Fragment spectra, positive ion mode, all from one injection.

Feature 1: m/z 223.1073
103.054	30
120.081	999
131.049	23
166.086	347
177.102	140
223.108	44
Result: [M+H]+ of Glycyl-L-phenylalanine (C11H14N2O3); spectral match. O=C(CN)NC(Cc1ccccc1)C(=O)O. Compound class: Organic acids and derivatives / Carboxylic acids and derivatives. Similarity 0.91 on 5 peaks. RT = 63 s.
Annotated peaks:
- 223.108: C11H15N2O3+ precursor
- 177.102: C10H13N2O+ loss of CH2O2
- 166.086: C9H12NO2+ from *NC(Cc1ccccc1)C(=O)O
- 131.049: C9H7O+ loss of C2H8N2O2
- 120.081: C8H10N+ phenylalanine immonium
- 103.054: C8H7+

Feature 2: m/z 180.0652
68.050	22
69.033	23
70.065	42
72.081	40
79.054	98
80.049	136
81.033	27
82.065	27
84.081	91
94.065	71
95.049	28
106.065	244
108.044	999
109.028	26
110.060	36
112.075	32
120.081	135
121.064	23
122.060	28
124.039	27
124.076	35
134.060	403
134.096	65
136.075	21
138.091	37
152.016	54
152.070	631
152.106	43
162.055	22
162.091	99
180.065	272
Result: Ion formula C9H10NO3+; adduct and structure open. RT = 61 s.
Ranked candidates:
- alapyridaine, CC(C(=O)[O-])[n+]1cc(O)ccc1CO as [M+H-H2O]+: 4%
- 2-[2-formyl-5-(hydroxymethyl)pyrrol-1-yl]propanoic acid, CC(C(=O)O)n1c(C=O)ccc1CO as [M+H-H2O]+ (in silico): 4%
- CC1C(=O)OCc2ccc(C=O)n21 as [M+H]+: 3%
- none of these: 89%
Annotated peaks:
- 180.065: C9H10NO3+ precursor
- 152.070: C8H10NO2+ loss of CO
- 134.060: C8H8NO+ loss of CH2O2
- 108.044: C6H6NO+ loss of C3H4O2
- 106.065: C7H8N+ loss of C2H2O3
- 94.065: C6H8N+ loss of C3H2O3
- 80.049: C5H6N+
- 79.054: C6H7+

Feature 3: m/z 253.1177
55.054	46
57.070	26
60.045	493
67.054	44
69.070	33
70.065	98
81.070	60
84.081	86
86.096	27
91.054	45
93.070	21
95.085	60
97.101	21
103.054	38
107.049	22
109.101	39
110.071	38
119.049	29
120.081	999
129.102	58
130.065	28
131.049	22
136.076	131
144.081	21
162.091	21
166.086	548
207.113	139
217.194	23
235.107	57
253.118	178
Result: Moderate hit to Ser-phe, NC(CO)C(=O)NC(Cc1ccccc1)C(=O)O; C12H16N2O4 as [M+H]+. The formula is firmer than the structure. Compound class: Organic acids and derivatives / Carboxylic acids and derivatives. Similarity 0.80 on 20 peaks. RT = 65 s.
Annotated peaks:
- 253.118: C12H17N2O4+ precursor
- 235.107: C12H15N2O3+ loss of H2O
- 207.113: C11H15N2O2+ loss of CH2O2
- 166.086: C9H12NO2+ loss of C3H5NO2
- 162.091: C10H12NO+ loss of C2H5NO3
- 144.081: C10H10N+
- 136.076: C8H10NO+
- 131.049: C9H7O+
- 129.102: C6H13N2O+
- 120.081: C8H10N+
- 95.085: C7H11+
- 86.096: C5H12N+
- 84.081: C5H10N+
- 81.070: C6H9+
- 70.065: C4H8N+
- 69.070: C5H9+
- 60.045: C2H6NO+
- 57.070: C4H9+

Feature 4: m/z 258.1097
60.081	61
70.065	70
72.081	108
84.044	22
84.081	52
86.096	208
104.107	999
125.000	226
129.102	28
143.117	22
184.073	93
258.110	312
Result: Unknown. RT = 64 s

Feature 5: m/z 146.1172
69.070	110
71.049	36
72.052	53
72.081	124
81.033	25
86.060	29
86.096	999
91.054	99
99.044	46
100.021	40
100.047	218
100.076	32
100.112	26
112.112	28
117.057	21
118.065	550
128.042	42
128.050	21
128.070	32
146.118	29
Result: Ion formula C7H16NO2+; adduct and structure open. Likely class: Carboxylic acids and derivatives. RT = 60 s.
Annotated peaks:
- 146.118: C7H16NO2+ precursor
- 86.096: C5H12N+ loss of C2H4O2
- 72.081: C4H10N+ loss of C3H6O2
- 69.070: C5H9+ loss of C2H7NO2

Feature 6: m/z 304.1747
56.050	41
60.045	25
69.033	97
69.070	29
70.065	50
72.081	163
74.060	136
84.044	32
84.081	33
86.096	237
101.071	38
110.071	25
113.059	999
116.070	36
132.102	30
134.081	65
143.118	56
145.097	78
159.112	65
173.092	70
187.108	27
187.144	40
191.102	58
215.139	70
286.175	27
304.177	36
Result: Ion formula C14H26NO6+; adduct and structure open. RT = 65 s.
Annotated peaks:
- 304.177: C14H26NO6+ precursor
- 113.059: C6H9O2+
- 69.033: C4H5O+

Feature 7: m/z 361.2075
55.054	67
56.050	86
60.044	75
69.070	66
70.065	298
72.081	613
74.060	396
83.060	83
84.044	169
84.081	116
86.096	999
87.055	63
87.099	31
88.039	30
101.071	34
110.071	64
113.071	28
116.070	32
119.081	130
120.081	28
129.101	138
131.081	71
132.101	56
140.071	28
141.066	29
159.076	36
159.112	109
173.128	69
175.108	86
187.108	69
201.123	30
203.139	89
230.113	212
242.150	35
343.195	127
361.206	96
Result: Ion C15H29N4O6+, likely [M+H]+ of C15H28N4O6; structure open. RT = 62 s.
Annotated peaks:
- 361.206: C15H29N4O6+ precursor
- 230.113: C9H16N3O4+
- 203.139: C9H19N2O3+
- 187.108: C8H15N2O3+
- 175.108: C7H15N2O3+
- 173.128: C8H17N2O2+
- 159.112: C7H15N2O2+
- 132.101: C6H14NO2+
- 131.081: C5H11N2O2+
- 129.101: C6H13N2O+
- 119.081: C4H11N2O2+
- 110.071: C5H8N3+
- 87.055: C3H7N2O+
- 86.096: C5H12N+
- 84.081: C5H10N+
- 84.044: C4H6NO+
- 83.060: C4H7N2+
- 74.060: C3H8NO+
- 72.081: C4H10N+
- 70.065: C4H8N+
- 69.070: C5H9+
- 60.044: C2H6NO+
- 56.050: C3H6N+
- 55.054: C4H7+

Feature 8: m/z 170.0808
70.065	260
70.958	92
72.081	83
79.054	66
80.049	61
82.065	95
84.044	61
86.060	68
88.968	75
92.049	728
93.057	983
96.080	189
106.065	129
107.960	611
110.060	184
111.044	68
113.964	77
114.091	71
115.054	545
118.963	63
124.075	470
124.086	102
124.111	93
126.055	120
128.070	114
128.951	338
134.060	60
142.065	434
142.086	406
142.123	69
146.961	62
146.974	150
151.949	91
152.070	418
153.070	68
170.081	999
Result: Ion formula C8H12NO3+; adduct and structure open. RT = 59 s.
Annotated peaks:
- 170.081: C8H12NO3+ precursor
- 152.070: C8H10NO2+ loss of H2O
- 142.086: C7H12NO2+ loss of CO
- 134.060: C8H8NO+ loss of 2 H2O
- 128.070: C6H10NO2+ loss of C2H2O
- 126.055: C6H8NO2+ loss of C2H4O
- 124.075: C7H10NO+ loss of CH2O2
- 114.091: C6H12NO+ loss of C2O2
- 111.044: C6H7O2+ loss of C2H5NO
- 110.060: C6H8NO+ loss of C2H4O2
- 106.065: C7H8N+ loss of CH2O2 + H2O
- 96.080: C6H10N+ loss of C2H2O3
- 93.057: C6H7N+•
- 92.049: C6H6N+ loss of C2H6O3
- 86.060: C4H8NO+ loss of C4H4O2
- 84.044: C4H6NO+ loss of C4H6O2
- 82.065: C5H8N+ loss of C3H4O3
- 80.049: C5H6N+ loss of C3H6O3
- 79.054: C6H7+ loss of C2H5NO3
- 72.081: C4H10N+ loss of C4H2O3
- 70.065: C4H8N+

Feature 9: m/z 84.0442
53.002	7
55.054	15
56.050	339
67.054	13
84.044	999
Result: Ion formula C4H6NO+; adduct and structure open. Possibly formed in the source. RT = 60 s.
Annotated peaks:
- 84.044: C4H6NO+ precursor
- 56.050: C3H6N+ loss of CO

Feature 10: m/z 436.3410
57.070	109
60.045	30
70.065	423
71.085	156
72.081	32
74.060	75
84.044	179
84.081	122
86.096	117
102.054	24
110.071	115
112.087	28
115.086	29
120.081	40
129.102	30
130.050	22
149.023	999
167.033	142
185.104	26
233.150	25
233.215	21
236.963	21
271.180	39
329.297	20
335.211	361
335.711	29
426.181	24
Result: Ion formula C26H46NO4+; adduct and structure open. Likely class: Benzene and substituted derivatives. RT = 59 s.
Annotated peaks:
- 167.033: C8H7O4+
- 149.023: C8H5O3+
- 71.085: C5H11+
- 57.070: C4H9+

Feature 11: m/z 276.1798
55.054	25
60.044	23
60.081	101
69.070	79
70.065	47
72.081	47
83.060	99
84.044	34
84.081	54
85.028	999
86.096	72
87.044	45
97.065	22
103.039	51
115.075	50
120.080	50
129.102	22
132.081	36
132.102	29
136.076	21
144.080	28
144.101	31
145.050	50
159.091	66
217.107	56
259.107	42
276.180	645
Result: CAR 6:0;O, C13H25NO5, [M+H]+; acylcarnitine by its class-specific fragments. Only the carbons, unsaturation and extra oxygens of the chain are known. RT = 66 s.
Annotated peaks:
- 276.180: C13H26NO5+ precursor
- 217.107: C10H17O5+ loss of C3H9N
- 145.050: C6H9O4+
- 120.080: C8H10N+
- 115.075: C6H11O2+
- 103.039: C4H7O3+
- 87.044: C4H7O2+
- 86.096: C5H12N+
- 85.028: C4H5O2+
- 84.081: C5H10N+
- 72.081: C4H10N+
- 70.065: C4H8N+
- 69.070: C5H9+
- 60.081: C3H10N+

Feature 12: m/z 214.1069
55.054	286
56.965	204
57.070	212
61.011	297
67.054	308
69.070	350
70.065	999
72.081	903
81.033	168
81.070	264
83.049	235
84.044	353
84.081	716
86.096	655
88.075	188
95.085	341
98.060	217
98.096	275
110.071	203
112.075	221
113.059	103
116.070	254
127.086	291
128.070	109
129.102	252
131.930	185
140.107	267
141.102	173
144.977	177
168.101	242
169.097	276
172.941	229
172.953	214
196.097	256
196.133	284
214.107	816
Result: Ion formula C10H16NO4+; adduct and structure open. RT = 61 s.
Annotated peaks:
- 214.107: C10H16NO4+ precursor
- 196.097: C10H14NO3+ loss of H2O
- 168.101: C9H14NO2+ loss of CH2O2
- 140.107: C8H14NO+ loss of C2H2O3
- 128.070: C6H10NO2+ loss of C4H6O2
- 116.070: C5H10NO2+ loss of C5H6O2
- 113.059: C6H9O2+
- 112.075: C6H10NO+
- 98.096: C6H12N+
- 98.060: C5H8NO+
- 95.085: C7H11+
- 88.075: C4H10NO+
- 86.096: C5H12N+
- 84.081: C5H10N+
- 84.044: C4H6NO+
- 83.049: C5H7O+
- 81.070: C6H9+
- 81.033: C5H5O+
- 72.081: C4H10N+
- 70.065: C4H8N+
- 69.070: C5H9+
- 67.054: C5H7+
- 57.070: C4H9+
- 55.054: C4H7+

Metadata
Sample origin: Mus musculus
Instrument: Q Exactive
Study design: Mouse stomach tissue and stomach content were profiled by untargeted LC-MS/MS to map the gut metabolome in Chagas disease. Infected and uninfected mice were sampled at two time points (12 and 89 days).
Health: uninfected
Stomach position: middle
Material: stomach tissue
Time: 12 days
Method: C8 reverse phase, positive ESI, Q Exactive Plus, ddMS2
Title: Mice GIMap Stomach Positive
